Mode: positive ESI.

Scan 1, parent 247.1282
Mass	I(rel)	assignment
184.097	19	C9H14NO3+
168.080	5
160.060	5
156.101	8	C8H14NO2+
132.065	15
130.050	12	C5H8NO3+
118.085	22	C5H12NO2+
102.054	5	C4H8NO2+
84.045	53	C4H6NO+
72.081	100	C4H10N+
-> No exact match. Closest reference: gamma-Glutamylleucine, CC(C)CC(NC(=O)CCC(N)C(=O)O)C(=O)O ([M+H]+ 261.1445), shifted by -14.0157 (-CH2). So [M+H]+ of C10H18N2O5. Treat the relationship as a lead only. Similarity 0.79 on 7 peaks. Retention 3.9 min.

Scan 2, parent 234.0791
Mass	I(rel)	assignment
188.074	27	C8H14NO2S+
142.067	41	C7H12NS+
130.086	12	C6H12NO2+
105.000	11	C3H5O2S+
88.039	29	C3H6NO2+
86.989	27	C3H3OS+
84.081	100	C5H10N+
74.023	13	C2H4NO2+
58.995	45	C2H3S+
42.034	27	C2H4N+
-> Likely formula C9H15NO4S ([M+H]+, ion C9H16NO4S+). Likely class: Carboxylic acids and derivatives. Retention 6.4 min.
Ranked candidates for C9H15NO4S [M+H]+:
CC(C)CC1(C(=O)O)NC(C(=O)O)CS1 (in silico) (17%)
CC(C)CC1NC(C(=O)O)C(C(=O)O)S1 (in silico) (4%)
something else (79%)

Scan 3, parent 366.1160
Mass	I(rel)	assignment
366.115	100	C15H21NNaO8+ (precursor)
348.104	13	C15H19NNaO7+
330.094	7
322.122	8
286.103	12
246.073	44	C11H13NNaO4+
204.063	15	C9H11NNaO3+
202.068	8	C6H13NNaO5+
201.060	9	C5H13O8+
143.031	20	C4H8NaO4+
-> Likely formula C15H21NO8 ([M+Na]+, ion C15H21NNaO8+). Likely class: Carboxylic acids and derivatives. Retention 2.7 min.
Ranked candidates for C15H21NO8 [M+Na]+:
O=CC(NC(Cc1ccc(O)cc1)C(=O)O)C(O)C(O)C(O)CO (in silico) (14%)
something else (86%)

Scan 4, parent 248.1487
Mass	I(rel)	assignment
230.138	100	C11H20NO4+
128.106	10	C7H14NO+
127.039	7	C6H7O3+
100.112	8	C6H14N+
98.096	48	C6H12N+
97.028	10	C5H5O2+
88.112	7	C5H14N+
86.096	52	C5H12N+
55.018	7	C3H3O+
44.050	10	C2H6N+
-> Likely formula C11H21NO5 ([M+H]+, ion C11H22NO5+). Retention 3.0 min.
Ranked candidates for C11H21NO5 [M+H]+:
OCC1OC(O)(CN2CCCCC2)C(O)C1O (12%)
2-(hydroxymethyl)-6-piperidin-1-yloxane-3,4,5-triol, OCC1OC(N2CCCCC2)C(O)C(O)C1O (5%)
something else (83%)

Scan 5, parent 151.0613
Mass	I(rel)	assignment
151.061	87	C6H7N4O+ (precursor)
110.035	100	C4H4N3O+
94.040	34	C4H4N3+
82.040	16	C3H4N3+
67.030	4
55.030	8	C2H3N2+
42.034	3
-> Ion formula C6H7N4O+; adduct and structure open. Likely class: Imidazopyrimidines. Retention 5.1 min.

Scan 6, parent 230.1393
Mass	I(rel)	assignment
230.140	56	C11H20NO4+ (precursor)
143.090	14
128.106	26	C7H14NO+
103.039	12	C4H7O3+
98.096	30	C6H12N+
86.097	36	C5H12N+
85.028	100	C4H5O2+
57.034	12	C3H5O+
44.050	16	C2H6N+
42.034	20	C2H4N+
-> Ion formula C11H20NO4+; adduct and structure open. Retention 3.6 min.

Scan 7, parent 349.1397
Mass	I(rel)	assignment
332.112	62	C17H18NO6+
276.123	23	C15H18NO4+
258.111	30	C15H16NO3+
229.097	64	C13H13N2O2+
202.085	24	C12H12NO2+
188.070	100	C11H10NO2+
156.081	41	C11H10N+
146.060	26	C9H8NO+
144.080	30	C10H10N+
130.065	26	C9H8N+
-> Ion formula C17H21N2O6+; adduct and structure open. Retention 6.6 min.

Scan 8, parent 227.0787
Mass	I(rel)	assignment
227.078	15	C11H12N2NaO2+ (precursor)
210.050	18
182.056	22
159.088	19
142.001	9
117.072	8
108.996	8
97.970	12
96.005	100	C2H3NNaO2+
70.066	11
-> Likely formula C11H12N2O2 ([M+Na]+, ion C11H12N2NaO2+). Retention 6.4 min.
Ranked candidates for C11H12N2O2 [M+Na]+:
Tryptophan, NC(Cc1c[nH]c2ccccc12)C(=O)O (38%)
something else (62%)

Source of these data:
Source: Homo sapiens
MS platform: 6545 Q-TOF LC/MS
Study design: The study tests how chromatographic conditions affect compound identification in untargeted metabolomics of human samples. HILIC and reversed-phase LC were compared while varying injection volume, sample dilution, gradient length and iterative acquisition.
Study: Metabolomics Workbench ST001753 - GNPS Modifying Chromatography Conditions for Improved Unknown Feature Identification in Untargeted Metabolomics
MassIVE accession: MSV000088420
